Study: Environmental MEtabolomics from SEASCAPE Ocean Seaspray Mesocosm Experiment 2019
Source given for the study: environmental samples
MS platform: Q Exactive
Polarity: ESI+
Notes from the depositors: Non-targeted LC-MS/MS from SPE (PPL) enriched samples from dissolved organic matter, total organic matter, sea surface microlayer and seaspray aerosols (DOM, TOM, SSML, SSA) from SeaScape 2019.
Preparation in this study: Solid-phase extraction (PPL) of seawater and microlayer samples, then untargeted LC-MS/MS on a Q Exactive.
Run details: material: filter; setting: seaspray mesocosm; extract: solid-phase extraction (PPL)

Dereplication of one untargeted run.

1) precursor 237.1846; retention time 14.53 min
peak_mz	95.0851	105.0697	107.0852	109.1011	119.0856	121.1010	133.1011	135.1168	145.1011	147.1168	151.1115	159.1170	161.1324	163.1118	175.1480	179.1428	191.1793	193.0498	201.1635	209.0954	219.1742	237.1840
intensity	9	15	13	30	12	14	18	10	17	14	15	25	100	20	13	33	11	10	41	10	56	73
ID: Composition C15H25O2+; not identified further.
Assigned peaks: m/z 237.1840 C15H25O2+ precursor; m/z 219.1742 C15H23O+ loss of H2O; m/z 201.1635 C15H21+ loss of 2 H2O; m/z 191.1793 C14H23+ loss of CH2O2; m/z 179.1428 C12H19O+ loss of C3H6O; m/z 175.1480 C13H19+ loss of C2H6O2; m/z 163.1118 C11H15O+ loss of C4H10O; m/z 161.1324 C12H17+ loss of C3H8O2; m/z 159.1170 C12H15+ loss of C3H10O2; m/z 151.1115 C10H15O+ loss of C5H10O; m/z 147.1168 C11H15+ loss of C4H10O2; m/z 135.1168 C10H15+ loss of C5H10O2; m/z 133.1011 C10H13+ loss of C5H12O2; m/z 121.1010 C9H13+ loss of C6H12O2; m/z 119.0856 C9H11+ loss of C6H14O2; m/z 109.1011 C8H13+ loss of C7H12O2; m/z 107.0852 C8H11+ loss of C7H14O2; m/z 105.0697 C8H9+ loss of C7H16O2; m/z 95.0851 C7H11+ loss of C8H14O2

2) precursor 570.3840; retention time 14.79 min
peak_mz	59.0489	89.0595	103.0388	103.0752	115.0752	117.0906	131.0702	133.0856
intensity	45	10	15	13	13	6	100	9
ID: Tentative composition C27H56NO11+.
Assigned peaks: m/z 133.0856 C6H13O3+; m/z 131.0702 C6H11O3+; m/z 117.0906 C6H13O2+; m/z 115.0752 C6H11O2+; m/z 103.0752 C5H11O2+; m/z 103.0388 C4H7O3+; m/z 89.0595 C4H9O2+; m/z 59.0489 C3H7O+

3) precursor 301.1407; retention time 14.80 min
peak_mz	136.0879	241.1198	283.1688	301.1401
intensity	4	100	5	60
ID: Ion C16H22NaO4+, likely [M+Na]+ of C16H22O4; structure open.
Assigned peaks: m/z 301.1401 C16H22NaO4+ precursor; m/z 241.1198 C14H18NaO2+ loss of C2H4O2

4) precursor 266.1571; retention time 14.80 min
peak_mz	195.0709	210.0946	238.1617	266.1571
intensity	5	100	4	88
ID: Ion C15H24NOS+, likely [M+H]+ of C15H23NOS; structure open.
Assigned peaks: m/z 266.1571 C15H24NOS+ precursor; m/z 238.1617 C14H24NS+ loss of CO; m/z 210.0946 C11H16NOS+ loss of C4H8

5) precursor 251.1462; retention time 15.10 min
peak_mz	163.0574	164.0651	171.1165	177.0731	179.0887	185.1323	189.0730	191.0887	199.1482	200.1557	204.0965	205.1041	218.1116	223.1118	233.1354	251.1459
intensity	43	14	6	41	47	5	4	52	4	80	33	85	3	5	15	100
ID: Tentative composition C15H23OS+.
Assigned peaks: m/z 251.1459 C15H23OS+ precursor; m/z 233.1354 C15H21S+ loss of H2O; m/z 205.1041 C13H17S+ loss of C2H6O; m/z 204.0965 C13H16S+•; m/z 200.1557 C15H20+•; m/z 199.1482 C15H19+ loss of H4OS; m/z 191.0887 C12H15S+ loss of C3H8O; m/z 189.0730 C12H13S+ loss of C3H10O; m/z 185.1323 C14H17+ loss of CH6OS; m/z 179.0887 C11H15S+ loss of C4H8O; m/z 177.0731 C11H13S+ loss of C4H10O; m/z 171.1165 C13H15+ loss of C2H8OS; m/z 164.0651 C10H12S+•; m/z 163.0574 C10H11S+ loss of C5H12O

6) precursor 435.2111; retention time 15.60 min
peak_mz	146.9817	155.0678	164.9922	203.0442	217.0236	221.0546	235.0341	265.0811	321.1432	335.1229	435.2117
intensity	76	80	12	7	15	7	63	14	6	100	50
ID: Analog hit: a known compound | CCCCOCCOP(=O)(OCCOCCCC)OCCOCCC(C)O | [M+Na]+ | delta -2.0157 | -H2. 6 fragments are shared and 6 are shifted. So [M+Na]+ of C18H37O8P. Probably two fewer hydrogens (one more ring or double bond); the site is not known.
Assigned peaks: m/z 435.2117 C18H37NaO8P+ precursor; m/z 335.1229 C12H25NaO7P+ loss of C6H12O; m/z 321.1432 C12H27NaO6P+ loss of C6H10O2; m/z 235.0341 C6H13NaO6P+; m/z 221.0546 C6H15NaO5P+; m/z 217.0236 C6H11NaO5P+; m/z 203.0442 C6H13NaO4P+; m/z 164.9922 C2H7NaO5P+; m/z 155.0678 C6H12NaO3+; m/z 146.9817 C2H5NaO4P+

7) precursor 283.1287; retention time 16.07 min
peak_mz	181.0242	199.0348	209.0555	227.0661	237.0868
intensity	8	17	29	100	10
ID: Ion C13H19N2O5+, likely [M+H]+ of C13H18N2O5; structure open.
Structure candidates for C13H18N2O5 [M+H]+, most likely first: 0.37 diethyl 2-amino-6-ethoxypyridine-3,5-dicarboxylate, CCOC(=O)c1cc(C(=O)OCC)c(OCC)nc1N; 0.63 other
Assigned peaks: m/z 237.0868 C11H13N2O4+ loss of C2H6O; m/z 227.0661 C9H11N2O5+ loss of C4H8; m/z 209.0555 C9H9N2O4+ loss of C4H10O; m/z 199.0348 C7H7N2O5+ loss of C6H12; m/z 181.0242 C7H5N2O4+ loss of C6H14O

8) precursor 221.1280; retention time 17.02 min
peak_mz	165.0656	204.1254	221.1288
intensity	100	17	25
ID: Composition C12H17N2O2+; not identified further.
Structure candidates for C12H16N2O2 [M+H]+, most likely first: 0.13 2,2,4-trimethyl-6-nitro-3,4-dihydro-1H-quinoline, CC1CC(C)(C)Nc2ccc([N+](=O)[O-])cc21; 0.87 other
Assigned peaks: m/z 221.1288 C12H17N2O2+ precursor; m/z 204.1254 C12H16N2O+•; m/z 165.0656 C8H9N2O2+ loss of C4H8

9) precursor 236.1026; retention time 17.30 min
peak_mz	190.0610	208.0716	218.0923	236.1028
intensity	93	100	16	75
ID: Composition C11H14N3O3+; not identified further.
Assigned peaks: m/z 236.1028 C11H14N3O3+ precursor; m/z 218.0923 C11H12N3O2+ loss of H2O; m/z 208.0716 C9H10N3O3+ loss of C2H4; m/z 190.0610 C9H8N3O2+ loss of C2H6O

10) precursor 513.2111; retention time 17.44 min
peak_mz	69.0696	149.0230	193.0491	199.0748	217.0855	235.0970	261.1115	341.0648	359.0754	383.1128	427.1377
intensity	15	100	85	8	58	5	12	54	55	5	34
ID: Tentative composition C28H33O9+.
Assigned peaks: m/z 427.1377 C23H23O8+ loss of C5H10O; m/z 383.1128 C21H19O7+ loss of C7H14O2; m/z 359.0754 C18H15O8+ loss of C10H18O; m/z 341.0648 C18H13O7+ loss of C10H20O2; m/z 261.1115 C15H17O4+; m/z 235.0970 C13H15O4+; m/z 217.0855 C13H13O3+; m/z 199.0748 C13H11O2+; m/z 193.0491 C10H9O4+; m/z 149.0230 C8H5O3+; m/z 69.0696 C5H9+

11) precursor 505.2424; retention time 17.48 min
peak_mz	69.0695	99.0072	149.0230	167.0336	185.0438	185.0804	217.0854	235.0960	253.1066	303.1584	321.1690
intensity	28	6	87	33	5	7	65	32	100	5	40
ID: Tentative composition C27H37O9+.
Assigned peaks: m/z 321.1690 C18H25O5+ loss of C9H12O4; m/z 303.1584 C18H23O4+; m/z 253.1066 C13H17O5+; m/z 235.0960 C13H15O4+; m/z 217.0854 C13H13O3+; m/z 185.0804 C9H13O4+; m/z 185.0438 C8H9O5+; m/z 167.0336 C8H7O4+; m/z 149.0230 C8H5O3+; m/z 99.0072 C4H3O3+; m/z 69.0695 C5H9+

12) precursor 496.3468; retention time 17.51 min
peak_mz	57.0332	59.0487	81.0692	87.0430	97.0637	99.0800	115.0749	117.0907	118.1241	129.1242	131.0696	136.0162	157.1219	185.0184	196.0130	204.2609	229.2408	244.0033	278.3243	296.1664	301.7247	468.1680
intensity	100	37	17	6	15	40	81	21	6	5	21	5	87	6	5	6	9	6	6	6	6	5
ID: Ion C24H50NO9+, likely [M+NH4]+ of C24H46O9; structure open.
Assigned peaks: m/z 157.1219 C9H17O2+; m/z 131.0696 C6H11O3+; m/z 117.0907 C6H13O2+; m/z 115.0749 C6H11O2+; m/z 99.0800 C6H11O+; m/z 97.0637 C6H9O+; m/z 87.0430 C4H7O2+; m/z 81.0692 C6H9+; m/z 59.0487 C3H7O+; m/z 57.0332 C3H5O+
